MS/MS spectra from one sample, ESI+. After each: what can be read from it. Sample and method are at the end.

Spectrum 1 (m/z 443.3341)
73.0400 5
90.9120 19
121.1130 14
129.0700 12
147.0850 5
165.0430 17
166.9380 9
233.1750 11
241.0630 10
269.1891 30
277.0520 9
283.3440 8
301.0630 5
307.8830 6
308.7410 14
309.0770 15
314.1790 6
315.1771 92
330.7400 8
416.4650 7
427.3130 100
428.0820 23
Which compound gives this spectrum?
Unassigned. Retention 22 s.

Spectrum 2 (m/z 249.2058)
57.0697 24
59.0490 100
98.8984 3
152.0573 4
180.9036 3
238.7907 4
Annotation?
Likely formula C13H28O4 ([M+H]+, ion C13H29O4+). (p = 0.92). Retention 1 s.
Candidates for C13H28O4 [M+H]+, with the chance of each: 0.12 Tri(propylene glycol) butyl ether, CCCCOCC(C)OCC(C)OCC(C)O; 0.07 Tripropylene glycol butyl ether, CCCCOC(CC)OC(C)COC(O)CC; 0.81 none of these
Annotated peaks: 59.0490: C3H7O+; 57.0697: C4H9+

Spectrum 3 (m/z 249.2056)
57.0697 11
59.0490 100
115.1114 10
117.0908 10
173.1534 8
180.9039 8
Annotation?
Likely formula C13H28O4 ([M+H]+, ion C13H29O4+). (p = 0.99). Retention 13 s.
Candidates for C13H28O4 [M+H]+, with the chance of each: 0.11 Tri(propylene glycol) butyl ether, CCCCOCC(C)OCC(C)OCC(C)O; 0.04 2-[2-(2-butoxypropoxy)propoxy]propan-1-ol, CCCCOC(C)COC(C)COC(C)CO; 0.03 3-[3-(3-butoxypropoxy)propoxy]propan-1-ol, CCCCOCCCOCCCOCCCO; 0.82 none of these
Annotated peaks: 173.1534: C10H21O2+ loss of C3H8O2; 117.0908: C6H13O2+; 115.1114: C7H15O+; 59.0490: C3H7O+; 57.0697: C4H9+

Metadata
Source: Komagataella phaffii
MS platform: Orbitrap ID-X
Study design: Lipidomics of the yeast Komagataella phaffii by reverse-phase LC-MS/MS and MSn on an Orbitrap ID-X. The data set serves lipid annotation using MS3 fragmentation; no experimental groups are compared.
Method: reverse phase, positive mode, MSn (MS3) on Orbitrap ID-X
Material: yeast cells
Project: Komagataella phaffii lipids RP IDX
Tags: yeast, RP, lipids
Accession: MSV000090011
